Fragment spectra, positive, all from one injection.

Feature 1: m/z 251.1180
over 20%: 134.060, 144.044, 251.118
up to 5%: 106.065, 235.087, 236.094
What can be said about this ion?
Ion C16H15N2O+, likely [M+H]+ of C16H14N2O; structure open. Estimated probability 0.99. tR 413 s.
Chance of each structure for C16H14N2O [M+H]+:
- 0.26 1H-indol-3-yl-[4-(methylamino)phenyl]methanone, CNc1ccc(C(=O)c2c[nH]c3ccccc23)cc1
- 0.74 none of these
Peak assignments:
- m/z 134.060 C8H8NO+
- m/z 144.044 C9H6NO+
- m/z 251.118 precursor

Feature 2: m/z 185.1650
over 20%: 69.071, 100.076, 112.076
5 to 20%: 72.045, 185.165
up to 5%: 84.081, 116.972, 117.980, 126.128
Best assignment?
The ion is C10H21N2O+. Estimated probability 0.99. tR 413 s.
Peak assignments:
- m/z 69.071 C5H9+
- m/z 72.045 C3H6NO+
- m/z 100.076 C5H10NO+ loss of C5H11N
- m/z 112.076 C6H10NO+ loss of C4H11N
- m/z 185.165 precursor

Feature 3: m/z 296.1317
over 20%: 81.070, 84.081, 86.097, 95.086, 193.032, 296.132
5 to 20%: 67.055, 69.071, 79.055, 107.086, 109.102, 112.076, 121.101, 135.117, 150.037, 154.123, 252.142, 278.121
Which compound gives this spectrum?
Ion formula probably C15H22NO3S+. Estimated probability 0.84. tR 413 s.
Peak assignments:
- m/z 67.055 C5H7+
- m/z 69.071 C5H9+
- m/z 79.055 C6H7+
- m/z 81.070 C6H9+
- m/z 84.081 C5H10N+
- m/z 86.097 C5H12N+
- m/z 95.086 C7H11+
- m/z 107.086 C8H11+
- m/z 109.102 C8H13+
- m/z 112.076 C6H10NO+
- m/z 121.101 C9H13+
- m/z 135.117 C10H15+
- m/z 150.037 C8H8NS+
- m/z 154.123 C9H16NO+
- m/z 193.032 C10H9O2S+
- m/z 252.142 C14H22NOS+ loss of CO2
- m/z 278.121 C15H20NO2S+ loss of H2O
- m/z 296.132 precursor

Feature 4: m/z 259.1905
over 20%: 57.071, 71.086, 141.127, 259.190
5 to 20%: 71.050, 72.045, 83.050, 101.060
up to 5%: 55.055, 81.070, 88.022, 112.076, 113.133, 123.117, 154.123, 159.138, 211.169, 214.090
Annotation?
The ion is C14H27O4+. Class: Fatty Acyls. Estimated probability 1.00. tR 413 s.
Peak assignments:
- m/z 55.055 C4H7+
- m/z 57.071 C4H9+
- m/z 71.050 C4H7O+
- m/z 71.086 C5H11+
- m/z 83.050 C5H7O+
- m/z 101.060 C5H9O2+
- m/z 141.127 C9H17O+
- m/z 259.190 precursor

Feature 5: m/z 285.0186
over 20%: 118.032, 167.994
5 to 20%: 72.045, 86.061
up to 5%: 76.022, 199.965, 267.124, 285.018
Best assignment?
[M+H]+ of C11H12N2OS3: 2-(Morpholinodithio)benzothiazole, c1ccc2sc(SSN3CCOCC3)nc2c1. Class: Benzothiazoles. Estimated probability 0.93. tR 414 s.
Chance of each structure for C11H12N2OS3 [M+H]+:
- 0.93 2-(Morpholinodithio)benzothiazole, c1ccc2sc(SSN3CCOCC3)nc2c1
- 0.07 none of these
Peak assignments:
- m/z 72.045 C3H6NO+
- m/z 76.022 C2H6NS+
- m/z 86.061 C4H8NO+ (piece *N1CCOCC1)
- m/z 118.032 C4H8NOS+ (piece *SN1CCOCC1)
- m/z 167.994 C7H6NS2+ (piece *Sc1nc2ccccc2s1)
- m/z 285.018 precursor

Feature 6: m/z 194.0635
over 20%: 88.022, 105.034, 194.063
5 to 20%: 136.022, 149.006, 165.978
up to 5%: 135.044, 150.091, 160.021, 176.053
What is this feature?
Ion C10H12NOS+, likely [M+H]+ of C10H11NOS; structure open. Estimated probability 0.85. tR 414 s.
Chance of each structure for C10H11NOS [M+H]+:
- 0.36 N,N-dimethyl-2-oxo-2-phenylethanethioamide, CN(C)C(=S)C(=O)c1ccccc1
- 0.64 none of these
Peak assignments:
- m/z 88.022 C3H6NS+
- m/z 105.034 C7H5O+ loss of C3H7NS
- m/z 136.022 C7H6NS+ loss of C3H6O
- m/z 149.006 C8H5OS+ loss of C2H7N
- m/z 194.063 precursor

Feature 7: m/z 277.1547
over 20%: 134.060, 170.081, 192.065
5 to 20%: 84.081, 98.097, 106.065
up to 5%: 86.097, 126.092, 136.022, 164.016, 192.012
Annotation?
Ion C15H21N2O3+, likely [M+H]+ of C15H20N2O3; structure open. Estimated probability 0.99. tR 415 s.
Chance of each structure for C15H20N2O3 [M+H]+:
- 0.14 CN(C(=O)OCC(=O)N1CCCCC1)c1ccccc1 (in silico)
- 0.86 none of these
Peak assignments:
- m/z 84.081 C5H10N+
- m/z 86.097 C5H12N+
- m/z 98.097 C6H12N+
- m/z 106.065 C7H8N+
- m/z 134.060 C8H8NO+
- m/z 170.081 C8H12NO3+
- m/z 192.065 C10H10NO3+ loss of C5H11N

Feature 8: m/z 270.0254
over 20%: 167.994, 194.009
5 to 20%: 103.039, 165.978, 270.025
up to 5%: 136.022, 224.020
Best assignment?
The ion is C11H12NO3S2+. Class: Benzothiazoles. Estimated probability 1.00. tR 415 s.
Peak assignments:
- m/z 103.039 C4H7O3+
- m/z 165.978 C7H4NS2+
- m/z 167.994 C7H6NS2+
- m/z 194.009 C9H8NS2+ loss of C2H4O3
- m/z 270.025 precursor

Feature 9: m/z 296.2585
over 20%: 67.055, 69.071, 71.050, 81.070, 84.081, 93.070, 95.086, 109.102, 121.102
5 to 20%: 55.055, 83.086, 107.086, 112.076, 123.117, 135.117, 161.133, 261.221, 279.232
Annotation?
The ion is C18H34NO2+. Estimated probability 0.98. tR 416 s.
Peak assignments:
- m/z 55.055 C4H7+
- m/z 67.055 C5H7+
- m/z 69.071 C5H9+
- m/z 71.050 C4H7O+
- m/z 81.070 C6H9+
- m/z 83.086 C6H11+
- m/z 84.081 C5H10N+
- m/z 93.070 C7H9+
- m/z 95.086 C7H11+
- m/z 107.086 C8H11+
- m/z 109.102 C8H13+
- m/z 112.076 C6H10NO+
- m/z 121.102 C9H13+
- m/z 123.117 C9H15+
- m/z 135.117 C10H15+
- m/z 161.133 C12H17+
- m/z 261.221 C18H29O+ loss of H2O + NH3

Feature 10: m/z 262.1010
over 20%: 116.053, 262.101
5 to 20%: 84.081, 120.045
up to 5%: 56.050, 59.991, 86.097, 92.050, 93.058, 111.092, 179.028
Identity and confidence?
Ion C13H16N3OS+, likely [M+H]+ of C13H15N3OS; structure open. Estimated probability 0.95. tR 417 s.
Peak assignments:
- m/z 56.050 C3H6N+
- m/z 59.991 CH2NS+
- m/z 84.081 C5H10N+
- m/z 92.050 C6H6N+
- m/z 111.092 C6H11N2+
- m/z 116.053 C5H10NS+
- m/z 120.045 C7H6NO+
- m/z 179.028 C8H7N2OS+ loss of C5H9N
- m/z 262.101 precursor

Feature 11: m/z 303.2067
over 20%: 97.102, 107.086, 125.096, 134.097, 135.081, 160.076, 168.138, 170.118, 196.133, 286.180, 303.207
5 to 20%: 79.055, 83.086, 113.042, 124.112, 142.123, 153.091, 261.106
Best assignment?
The ion is C18H27N2O2+. Estimated probability 0.97. tR 419 s.
Peak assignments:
- m/z 79.055 C6H7+
- m/z 83.086 C6H11+
- m/z 97.102 C7H13+
- m/z 107.086 C8H11+
- m/z 124.112 C8H14N+
- m/z 125.096 C8H13O+
- m/z 134.097 C9H12N+
- m/z 135.081 C9H11O+
- m/z 142.123 C8H16NO+
- m/z 153.091 C9H13O2+
- m/z 160.076 C10H10NO+
- m/z 168.138 C10H18NO+
- m/z 170.118 C9H16NO2+
- m/z 196.133 C11H18NO2+
- m/z 286.180 C18H24NO2+ loss of NH3
- m/z 303.207 precursor

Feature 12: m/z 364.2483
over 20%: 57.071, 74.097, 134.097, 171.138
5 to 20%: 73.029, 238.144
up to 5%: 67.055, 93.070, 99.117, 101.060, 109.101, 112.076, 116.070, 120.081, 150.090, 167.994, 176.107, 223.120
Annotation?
The ion is C21H34NO4+. Estimated probability 0.98. tR 419 s.
Peak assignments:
- m/z 57.071 C4H9+
- m/z 73.029 C3H5O2+
- m/z 74.097 C4H12N+
- m/z 134.097 C9H12N+
- m/z 171.138 C10H19O2+
- m/z 238.144 C13H20NO3+

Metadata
Instrument: Q Exactive HF
Preparation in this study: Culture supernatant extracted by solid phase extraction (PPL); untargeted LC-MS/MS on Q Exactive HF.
Study design: Exo-metabolomics of culture supernatant from iron oxidizing bacteria, compared with medium blanks. Supernatants were solid phase extracted and analysed by untargeted LC-MS/MS.
Sample metadata: extract: solid phase extraction (PPL); material: culture supernatant
Study: Iron Oxidizing Bacteria Exo-Metabolomics
